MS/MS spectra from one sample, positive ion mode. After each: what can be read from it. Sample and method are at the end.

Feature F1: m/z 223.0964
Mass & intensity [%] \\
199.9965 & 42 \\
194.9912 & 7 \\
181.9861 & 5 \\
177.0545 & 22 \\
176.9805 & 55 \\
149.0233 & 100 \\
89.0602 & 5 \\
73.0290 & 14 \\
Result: [M+H]+ of C12H14O4: Diethyl phthalate, CCOC(=O)c1ccccc1C(=O)OCC. tR 5.6 min.
Peaks:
m/z 73.0290 C3H5O2+
m/z 89.0602 C4H9O2+
m/z 149.0233 C8H5O3+
m/z 177.0545 C10H9O3+
Structure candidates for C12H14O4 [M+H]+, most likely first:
Diethyl phthalate, CCOC(=O)c1ccccc1C(=O)OCC: 96%
other: 4%

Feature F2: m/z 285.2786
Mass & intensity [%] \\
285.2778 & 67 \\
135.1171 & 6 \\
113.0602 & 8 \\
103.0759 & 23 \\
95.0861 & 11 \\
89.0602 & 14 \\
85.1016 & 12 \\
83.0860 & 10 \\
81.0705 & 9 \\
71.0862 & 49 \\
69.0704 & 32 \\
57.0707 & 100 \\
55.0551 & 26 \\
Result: [M+H]+ of C18H36O2. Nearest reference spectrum Methyl heptadecanoate, CCCCCCCCCCCCCCCCC(=O)OC; the fit is partial, so an isomer is as likely. Chain, branch and double-bond positions are not determined. tR 0.1 min.
Peaks:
m/z 57.0707 C4H9+
m/z 69.0704 C5H9+
m/z 71.0862 C5H11+
m/z 81.0705 C6H9+
m/z 83.0860 C6H11+
m/z 95.0861 C7H11+
m/z 103.0759 C5H11O2+
m/z 285.2778 C18H37O2+ (precursor)

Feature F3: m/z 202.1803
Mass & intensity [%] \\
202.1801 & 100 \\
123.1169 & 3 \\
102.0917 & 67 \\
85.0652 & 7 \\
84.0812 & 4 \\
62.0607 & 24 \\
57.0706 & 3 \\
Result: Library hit: 4-Hydroxy-1-(2-hydroxyethyl)-2,2,6,6-tetramethylpiperidine; C11H23NO2; [M+H]+; CC1(C)CC(O)CC(C)(C)N1CCO. tR 0.3 min.
Peaks:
m/z 57.0706 C4H9+
m/z 62.0607 C2H8NO+
m/z 84.0812 C5H10N+ tetrahydropyridinium (piperidine type)
m/z 85.0652 C5H9O+
m/z 102.0917 C5H12NO+
m/z 123.1169 C9H15+
m/z 202.1801 C11H24NO2+ (precursor)

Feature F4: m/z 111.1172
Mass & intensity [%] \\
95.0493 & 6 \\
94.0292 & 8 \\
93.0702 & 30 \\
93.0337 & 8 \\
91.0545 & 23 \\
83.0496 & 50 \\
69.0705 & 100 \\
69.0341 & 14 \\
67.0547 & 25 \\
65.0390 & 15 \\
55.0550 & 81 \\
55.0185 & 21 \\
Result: The ion is C8H15+. tR 0.1 min.
Peaks:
m/z 55.0550 C4H7+
m/z 67.0547 C5H7+
m/z 69.0705 C5H9+

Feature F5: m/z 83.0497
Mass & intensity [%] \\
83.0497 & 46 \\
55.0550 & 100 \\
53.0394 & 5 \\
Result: The ion is C5H7O+. tR 0.1 min.
Peaks:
m/z 53.0394 C4H5+
m/z 55.0550 C4H7+
m/z 83.0497 C5H7O+ (precursor)

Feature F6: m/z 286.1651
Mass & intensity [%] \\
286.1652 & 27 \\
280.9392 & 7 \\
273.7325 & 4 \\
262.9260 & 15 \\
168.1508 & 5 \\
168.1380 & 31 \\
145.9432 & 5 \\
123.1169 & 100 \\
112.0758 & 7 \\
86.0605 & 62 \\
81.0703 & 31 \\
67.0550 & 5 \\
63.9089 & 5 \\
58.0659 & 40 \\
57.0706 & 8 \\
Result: Ion C14H24NO5+, likely [M+H]+ of C14H23NO5; structure open. tR 4.1 min.
Peaks:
m/z 57.0706 C4H9+
m/z 58.0659 C3H8N+
m/z 67.0550 C5H7+
m/z 81.0703 C6H9+
m/z 86.0605 C4H8NO+
m/z 112.0758 C6H10NO+
m/z 123.1169 C9H15+
m/z 168.1380 C10H18NO+
m/z 286.1652 C14H24NO5+ (precursor)
Structure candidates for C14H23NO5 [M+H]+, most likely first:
CC1(C)CC(OC(=O)CCC(=O)O)CC(C)(C)N1C=O (in silico): 21%
other: 79%

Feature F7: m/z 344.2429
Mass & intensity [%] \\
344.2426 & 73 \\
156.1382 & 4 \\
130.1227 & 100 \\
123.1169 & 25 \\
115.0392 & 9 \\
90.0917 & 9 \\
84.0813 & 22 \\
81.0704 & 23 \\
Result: Ion C18H34NO5+, likely [M+H]+ of C18H33NO5; structure open. tR 3.5 min.
Peaks:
m/z 81.0704 C6H9+
m/z 84.0813 C5H10N+
m/z 90.0917 C4H12NO+
m/z 115.0392 C5H7O3+
m/z 123.1169 C9H15+
m/z 130.1227 C7H16NO+
m/z 156.1382 C9H18NO+
m/z 344.2426 C18H34NO5+ (precursor)

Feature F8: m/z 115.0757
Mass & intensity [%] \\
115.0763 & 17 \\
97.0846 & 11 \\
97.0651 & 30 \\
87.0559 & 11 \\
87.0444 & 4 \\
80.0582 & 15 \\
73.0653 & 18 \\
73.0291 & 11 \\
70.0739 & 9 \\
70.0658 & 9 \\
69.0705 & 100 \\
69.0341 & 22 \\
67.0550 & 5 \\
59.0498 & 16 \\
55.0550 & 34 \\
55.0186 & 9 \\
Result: Ion C6H11O2+, likely [M+H]+ of C6H10O2; structure open. tR 0.1 min.
Peaks:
m/z 55.0186 C3H3O+
m/z 55.0550 C4H7+
m/z 59.0498 C3H7O+
m/z 67.0550 C5H7+
m/z 69.0341 C4H5O+
m/z 69.0705 C5H9+
m/z 73.0291 C3H5O2+
m/z 73.0653 C4H9O+
m/z 87.0444 C4H7O2+
m/z 97.0651 C6H9O+
m/z 115.0763 C6H11O2+ (precursor)

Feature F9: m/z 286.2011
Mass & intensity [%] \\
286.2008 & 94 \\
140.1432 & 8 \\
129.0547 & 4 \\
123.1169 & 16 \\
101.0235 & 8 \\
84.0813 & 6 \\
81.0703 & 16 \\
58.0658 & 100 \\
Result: The ion is C15H28NO4+. tR 3.3 min.
Peaks:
m/z 58.0658 C3H8N+
m/z 81.0703 C6H9+
m/z 84.0813 C5H10N+
m/z 101.0235 C4H5O3+
m/z 123.1169 C9H15+
m/z 129.0547 C6H9O3+
m/z 140.1432 C9H18N+
m/z 286.2008 C15H28NO4+ (precursor)

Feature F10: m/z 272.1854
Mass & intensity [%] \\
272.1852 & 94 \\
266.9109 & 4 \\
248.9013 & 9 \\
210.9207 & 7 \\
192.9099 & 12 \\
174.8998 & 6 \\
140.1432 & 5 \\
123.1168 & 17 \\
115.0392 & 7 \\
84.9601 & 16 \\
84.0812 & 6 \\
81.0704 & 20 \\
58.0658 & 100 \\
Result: Ion C14H26NO4+, likely [M+H]+ of C14H25NO4; structure open. tR 2.7 min.
Peaks:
m/z 58.0658 C3H8N+
m/z 81.0704 C6H9+
m/z 84.0812 C5H10N+
m/z 115.0392 C5H7O3+
m/z 123.1168 C9H15+
m/z 140.1432 C9H18N+
m/z 272.1852 C14H26NO4+ (precursor)
Structure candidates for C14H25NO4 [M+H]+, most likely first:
COC(=O)CCC(=O)OC1CC(C)(C)NC(C)(C)C1: 30%
CC1(C)CC(OC(=O)CCCC(=O)O)CC(C)(C)N1: 28%
CC(CC(=O)OC1CC(C)(C)NC(C)(C)C1)C(=O)O: 4%
other: 38%

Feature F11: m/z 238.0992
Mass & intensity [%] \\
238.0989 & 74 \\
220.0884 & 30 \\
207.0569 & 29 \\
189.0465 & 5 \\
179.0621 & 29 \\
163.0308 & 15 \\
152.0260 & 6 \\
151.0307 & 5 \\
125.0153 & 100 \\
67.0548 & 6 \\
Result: [M+H]+ of Ketamine (C13H16ClNO); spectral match. CNC1(c2ccccc2Cl)CCCCC1=O. tR 3.0 min.
Peaks:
m/z 67.0548 C5H7+
m/z 125.0153 C7H6Cl+ chlorobenzyl
m/z 151.0307 C9H8Cl+
m/z 152.0260 C8H7ClN+
m/z 163.0308 C10H8Cl+
m/z 179.0621 C11H12Cl+
m/z 189.0465 C12H10Cl+
m/z 207.0569 C12H12ClO+
m/z 220.0884 C13H15ClN+
m/z 238.0989 C13H17ClNO+ (precursor)

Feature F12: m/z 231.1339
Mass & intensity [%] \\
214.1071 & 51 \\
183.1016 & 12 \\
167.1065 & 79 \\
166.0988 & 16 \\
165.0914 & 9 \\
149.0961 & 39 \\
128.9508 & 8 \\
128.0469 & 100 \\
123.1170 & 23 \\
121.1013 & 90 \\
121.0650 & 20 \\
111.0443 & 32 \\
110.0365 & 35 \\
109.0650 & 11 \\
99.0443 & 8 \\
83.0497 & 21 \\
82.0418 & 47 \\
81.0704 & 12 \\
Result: Ion C10H19N2O4+, likely [M+NH4]+ of C10H15NO4; structure open. tR 4.3 min.
Peaks:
m/z 81.0704 C6H9+
m/z 83.0497 C5H7O+
m/z 99.0443 C5H7O2+
m/z 109.0650 C7H9O+
m/z 110.0365 C6H6O2+•
m/z 111.0443 C6H7O2+
m/z 121.0650 C8H9O+
m/z 121.1013 C9H13+
m/z 123.1170 C9H15+
m/z 214.1071 C10H16NO4+

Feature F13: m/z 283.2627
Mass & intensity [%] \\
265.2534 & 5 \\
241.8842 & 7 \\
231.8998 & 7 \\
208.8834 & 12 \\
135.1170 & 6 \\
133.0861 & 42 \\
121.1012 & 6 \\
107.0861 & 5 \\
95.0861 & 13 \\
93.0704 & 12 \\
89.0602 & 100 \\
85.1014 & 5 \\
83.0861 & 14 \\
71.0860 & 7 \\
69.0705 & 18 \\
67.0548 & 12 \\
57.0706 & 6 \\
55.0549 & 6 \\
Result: The ion is C18H35O2+. tR 2.6 min.
Peaks:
m/z 55.0549 C4H7+
m/z 57.0706 C4H9+
m/z 67.0548 C5H7+
m/z 69.0705 C5H9+
m/z 71.0860 C5H11+
m/z 83.0861 C6H11+
m/z 85.1014 C6H13+
m/z 93.0704 C7H9+
m/z 95.0861 C7H11+
m/z 107.0861 C8H11+
m/z 121.1012 C9H13+
m/z 135.1170 C10H15+
m/z 265.2534 C18H33O+

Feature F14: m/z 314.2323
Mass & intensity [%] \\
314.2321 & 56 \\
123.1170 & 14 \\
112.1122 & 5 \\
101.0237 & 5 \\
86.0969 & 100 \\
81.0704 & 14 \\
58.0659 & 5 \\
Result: The ion is C17H32NO4+. tR 3.4 min.
Peaks:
m/z 58.0659 C3H8N+
m/z 81.0704 C6H9+
m/z 86.0969 C5H12N+
m/z 101.0237 C4H5O3+
m/z 112.1122 C7H14N+
m/z 123.1170 C9H15+
m/z 314.2321 C17H32NO4+ (precursor)

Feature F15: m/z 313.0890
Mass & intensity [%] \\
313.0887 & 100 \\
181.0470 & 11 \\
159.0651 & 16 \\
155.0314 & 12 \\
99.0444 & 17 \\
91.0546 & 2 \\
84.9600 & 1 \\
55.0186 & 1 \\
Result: Ion C12H18NaO8+, likely [M+Na]+ of C12H18O8; structure open. tR 4.2 min.
Peaks:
m/z 55.0186 C3H3O+
m/z 91.0546 C7H7+
m/z 99.0444 C5H7O2+
m/z 155.0314 C5H8NaO4+
m/z 159.0651 C7H11O4+
m/z 181.0470 C7H10NaO4+
m/z 313.0887 C12H18NaO8+ (precursor)
Structure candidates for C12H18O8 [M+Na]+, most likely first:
COC(=O)CCC(=O)OCCOC(=O)CCC(=O)OC: 17%
2-(2-acetyloxypropanoyloxy)ethyl 2-acetyloxypropanoate, CC(=O)OC(C)C(=O)OCCOC(=O)C(C)OC(C)=O: 11%
2,3-diacetyloxypropyl 2-acetyloxypropanoate, CC(=O)OCC(COC(=O)C(C)OC(C)=O)OC(C)=O: 10%
2-(3-acetyloxypropanoyloxy)ethyl 3-acetyloxypropanoate, CC(=O)OCCC(=O)OCCOC(=O)CCOC(C)=O: 9%
other: 53%

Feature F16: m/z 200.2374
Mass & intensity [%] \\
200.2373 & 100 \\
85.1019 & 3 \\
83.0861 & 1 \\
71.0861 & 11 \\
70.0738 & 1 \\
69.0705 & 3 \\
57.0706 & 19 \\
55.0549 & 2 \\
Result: The ion is C13H30N+. tR 0.0 min.
Peaks:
m/z 55.0549 C4H7+
m/z 57.0706 C4H9+
m/z 69.0705 C5H9+
m/z 71.0861 C5H11+
m/z 83.0861 C6H11+
m/z 85.1019 C6H13+
m/z 200.2373 C13H30N+ (precursor)

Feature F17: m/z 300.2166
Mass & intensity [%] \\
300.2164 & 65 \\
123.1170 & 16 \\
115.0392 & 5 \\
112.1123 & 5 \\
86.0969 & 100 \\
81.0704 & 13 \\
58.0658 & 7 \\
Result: Ion C16H30NO4+, likely [M+H]+ of C16H29NO4; structure open. tR 2.8 min.
Peaks:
m/z 58.0658 C3H8N+
m/z 81.0704 C6H9+
m/z 86.0969 C5H12N+
m/z 112.1123 C7H14N+
m/z 115.0392 C5H7O3+
m/z 123.1170 C9H15+
m/z 300.2164 C16H30NO4+ (precursor)
Structure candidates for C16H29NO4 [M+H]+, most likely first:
CCN1C(C)(C)CC(OC(=O)CCC(=O)OC)CC1(C)C: 31%
CCN1C(C)(C)CC(OC(=O)CCCC(=O)O)CC1(C)C (in silico): 10%
other: 59%

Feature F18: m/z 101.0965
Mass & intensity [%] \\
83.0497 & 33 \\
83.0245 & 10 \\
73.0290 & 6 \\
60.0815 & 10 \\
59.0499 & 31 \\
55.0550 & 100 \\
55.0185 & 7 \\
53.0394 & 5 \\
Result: Ion C6H13O+, likely [M+H]+ of C6H12O; structure open. tR 0.2 min.
Peaks:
m/z 53.0394 C4H5+
m/z 55.0550 C4H7+
m/z 59.0499 C3H7O+
Structure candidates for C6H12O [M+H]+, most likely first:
3-Hexen-1-ol, CCC=CCCO: 27%
1-hexen-3-ol, C=CC(O)CCC: 7%
Methyl isobutyl ketone, CC(=O)CC(C)C: 6%
3-Methyl-1-penten-3-ol, C=CC(C)(O)CC: 5%
other: 55%

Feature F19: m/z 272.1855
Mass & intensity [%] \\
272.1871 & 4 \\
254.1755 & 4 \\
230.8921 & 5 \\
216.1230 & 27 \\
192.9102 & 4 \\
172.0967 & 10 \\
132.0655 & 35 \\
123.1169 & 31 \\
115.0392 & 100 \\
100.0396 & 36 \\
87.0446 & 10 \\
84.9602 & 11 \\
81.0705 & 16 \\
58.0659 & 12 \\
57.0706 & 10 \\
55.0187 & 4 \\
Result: Ion C14H26NO4+, likely [M+H]+ of C14H25NO4; structure open. tR 4.4 min.
Peaks:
m/z 55.0187 C3H3O+
m/z 57.0706 C4H9+
m/z 58.0659 C3H8N+
m/z 81.0705 C6H9+
m/z 87.0446 C4H7O2+
m/z 100.0396 C4H6NO2+
m/z 115.0392 C5H7O3+
m/z 123.1169 C9H15+
m/z 132.0655 C5H10NO3+
m/z 172.0967 C8H14NO3+
m/z 216.1230 C10H18NO4+
m/z 254.1755 C14H24NO3+
m/z 272.1871 C14H26NO4+ (precursor)
Structure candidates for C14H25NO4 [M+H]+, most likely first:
COC(=O)CCC(=O)N1C(C)(C)CC(O)CC1(C)C (in silico): 18%
COC(=O)CCC(=O)OC1CC(C)(C)NC(C)(C)C1: 3%
other: 79%

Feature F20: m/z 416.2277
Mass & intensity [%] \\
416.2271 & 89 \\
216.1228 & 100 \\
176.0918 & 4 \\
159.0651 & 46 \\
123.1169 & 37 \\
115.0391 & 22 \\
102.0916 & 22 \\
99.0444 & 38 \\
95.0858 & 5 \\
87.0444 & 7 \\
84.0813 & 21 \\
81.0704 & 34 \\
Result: Ion C20H34NO8+, likely [M+H]+ of C20H33NO8; structure open. tR 3.1 min.
Peaks:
m/z 81.0704 C6H9+
m/z 84.0813 C5H10N+
m/z 87.0444 C4H7O2+
m/z 95.0858 C7H11+
m/z 99.0444 C5H7O2+
m/z 102.0916 C5H12NO+
m/z 115.0391 C5H7O3+
m/z 123.1169 C9H15+
m/z 159.0651 C7H11O4+
m/z 176.0918 C7H14NO4+
m/z 216.1228 C10H18NO4+
m/z 416.2271 C20H34NO8+ (precursor)
Structure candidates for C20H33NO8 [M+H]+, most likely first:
COC(=O)CCC(=O)OCCN1C(C)(C)CC(OC(=O)CCC(=O)O)CC1(C)C (in silico): 18%
other: 82%

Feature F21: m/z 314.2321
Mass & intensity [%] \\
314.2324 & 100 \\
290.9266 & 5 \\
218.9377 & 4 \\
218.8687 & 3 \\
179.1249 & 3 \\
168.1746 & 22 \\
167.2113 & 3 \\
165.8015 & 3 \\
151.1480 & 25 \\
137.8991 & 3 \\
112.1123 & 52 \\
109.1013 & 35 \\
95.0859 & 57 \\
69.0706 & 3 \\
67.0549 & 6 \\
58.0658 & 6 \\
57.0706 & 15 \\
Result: The ion is C17H32NO4+. tR 3.8 min.
Peaks:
m/z 57.0706 C4H9+
m/z 58.0658 C3H8N+
m/z 67.0549 C5H7+
m/z 69.0706 C5H9+
m/z 95.0859 C7H11+
m/z 109.1013 C8H13+
m/z 112.1123 C7H14N+
m/z 151.1480 C11H19+
m/z 168.1746 C11H22N+
m/z 314.2324 C17H32NO4+ (precursor)

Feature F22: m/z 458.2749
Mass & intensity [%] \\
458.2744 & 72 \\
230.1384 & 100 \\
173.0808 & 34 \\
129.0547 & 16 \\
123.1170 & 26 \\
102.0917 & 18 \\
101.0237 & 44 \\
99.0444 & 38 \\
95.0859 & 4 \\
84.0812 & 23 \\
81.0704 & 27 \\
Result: Ion C23H40NO8+, likely [M+H]+ of C23H39NO8; structure open. tR 4.3 min.
Peaks:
m/z 81.0704 C6H9+
m/z 84.0812 C5H10N+
m/z 95.0859 C7H11+
m/z 99.0444 C5H7O2+
m/z 101.0237 C4H5O3+
m/z 102.0917 C5H12NO+
m/z 123.1170 C9H15+
m/z 129.0547 C6H9O3+
m/z 173.0808 C8H13O4+
m/z 230.1384 C11H20NO4+
m/z 458.2744 C23H40NO8+ (precursor)
Structure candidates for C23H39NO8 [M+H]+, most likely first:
CCOC(=O)CCC(=O)OCCN1C(C)(C)CC(OC(=O)CCC(=O)OCC)CC1(C)C (in silico): 22%
other: 78%

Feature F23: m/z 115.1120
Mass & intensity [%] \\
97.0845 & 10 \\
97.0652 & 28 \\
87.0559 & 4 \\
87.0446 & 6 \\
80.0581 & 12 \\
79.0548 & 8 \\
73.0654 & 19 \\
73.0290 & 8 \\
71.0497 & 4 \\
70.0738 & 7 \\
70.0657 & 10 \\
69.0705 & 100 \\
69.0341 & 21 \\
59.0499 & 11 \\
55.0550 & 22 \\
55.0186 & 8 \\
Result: Ion C7H15O+, likely [M+H]+ of C7H14O; structure open. tR 0.2 min.
Peaks:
m/z 55.0550 C4H7+
m/z 59.0499 C3H7O+
m/z 69.0705 C5H9+
m/z 71.0497 C4H7O+
m/z 73.0654 C4H9O+

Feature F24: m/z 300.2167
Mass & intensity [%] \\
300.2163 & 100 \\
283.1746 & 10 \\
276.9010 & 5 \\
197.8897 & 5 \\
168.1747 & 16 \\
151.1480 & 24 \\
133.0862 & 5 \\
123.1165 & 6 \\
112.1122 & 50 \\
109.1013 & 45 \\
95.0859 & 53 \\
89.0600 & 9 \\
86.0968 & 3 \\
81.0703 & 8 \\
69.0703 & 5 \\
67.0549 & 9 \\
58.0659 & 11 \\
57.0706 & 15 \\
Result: The ion is C16H30NO4+. tR 3.5 min.
Peaks:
m/z 57.0706 C4H9+
m/z 58.0659 C3H8N+
m/z 67.0549 C5H7+
m/z 69.0703 C5H9+
m/z 81.0703 C6H9+
m/z 86.0968 C5H12N+
m/z 95.0859 C7H11+
m/z 109.1013 C8H13+
m/z 112.1122 C7H14N+
m/z 123.1165 C9H15+
m/z 151.1480 C11H19+
m/z 168.1747 C11H22N+
m/z 300.2163 C16H30NO4+ (precursor)

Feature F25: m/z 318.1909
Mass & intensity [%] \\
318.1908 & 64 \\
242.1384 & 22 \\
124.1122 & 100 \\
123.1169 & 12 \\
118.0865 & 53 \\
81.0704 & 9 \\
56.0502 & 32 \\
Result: Tentative composition C15H28NO6+. tR 3.5 min.
Peaks:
m/z 56.0502 C3H6N+
m/z 81.0704 C6H9+
m/z 118.0865 C5H12NO2+
m/z 123.1169 C9H15+
m/z 124.1122 C8H14N+
m/z 242.1384 C12H20NO4+
m/z 318.1908 C15H28NO6+ (precursor)

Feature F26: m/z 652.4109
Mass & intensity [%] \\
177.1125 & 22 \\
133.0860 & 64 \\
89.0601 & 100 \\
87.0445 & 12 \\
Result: [M+NH4]+ of C28H58O15. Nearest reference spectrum HO-PEG14-OH, C(O)COCCOCCOCCOCCOCCOCCOCCOCCOCCOCCOCCOCCOCCO; the fit is partial, so an isomer is as likely. tR 3.6 min.
Peaks:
m/z 87.0445 C4H7O2+
m/z 89.0601 C4H9O2+
m/z 133.0860 C6H13O3+
m/z 177.1125 C8H17O4+

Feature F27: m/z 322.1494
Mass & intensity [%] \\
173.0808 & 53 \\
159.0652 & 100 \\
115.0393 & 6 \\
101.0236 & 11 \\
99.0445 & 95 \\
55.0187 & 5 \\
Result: The ion is best explained as C13H24NO8+. tR 4.7 min.
Peaks:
m/z 55.0187 C3H3O+
m/z 99.0445 C5H7O2+
m/z 101.0236 C4H5O3+
m/z 115.0393 C5H7O3+
m/z 159.0652 C7H11O4+
m/z 173.0808 C8H13O4+

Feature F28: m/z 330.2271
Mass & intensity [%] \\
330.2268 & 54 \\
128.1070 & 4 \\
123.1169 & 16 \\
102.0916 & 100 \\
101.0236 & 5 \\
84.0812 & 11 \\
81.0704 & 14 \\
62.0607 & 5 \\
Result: Ion C17H32NO5+, likely [M+H]+ of C17H31NO5; structure open. Likely class: Fatty Acyls. tR 3.1 min.
Peaks:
m/z 62.0607 C2H8NO+
m/z 81.0704 C6H9+
m/z 84.0812 C5H10N+
m/z 101.0236 C4H5O3+
m/z 102.0916 C5H12NO+
m/z 123.1169 C9H15+
m/z 128.1070 C7H14NO+
m/z 330.2268 C17H32NO5+ (precursor)
Structure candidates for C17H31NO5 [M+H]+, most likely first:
CCOC(=O)CCC(=O)OC1CC(C)(C)N(CCO)C(C)(C)C1 (in silico): 20%
CCOC(=O)CCC(=O)OC(C)N1C(C)(C)CC(O)CC1(C)C: 3%
other: 77%

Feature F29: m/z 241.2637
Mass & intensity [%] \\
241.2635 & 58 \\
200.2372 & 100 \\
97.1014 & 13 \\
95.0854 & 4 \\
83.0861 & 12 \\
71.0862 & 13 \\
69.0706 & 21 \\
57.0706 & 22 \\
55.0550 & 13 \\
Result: The ion is C15H33N2+. tR 0.1 min.
Peaks:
m/z 55.0550 C4H7+
m/z 57.0706 C4H9+
m/z 69.0706 C5H9+
m/z 71.0862 C5H11+
m/z 83.0861 C6H11+
m/z 95.0854 C7H11+
m/z 97.1014 C7H13+
m/z 200.2372 C13H30N+
m/z 241.2635 C15H33N2+ (precursor)

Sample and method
MS platform: Q Exactive
Run type: blank
Method: polar C18, positive mode, Q Exactive
Data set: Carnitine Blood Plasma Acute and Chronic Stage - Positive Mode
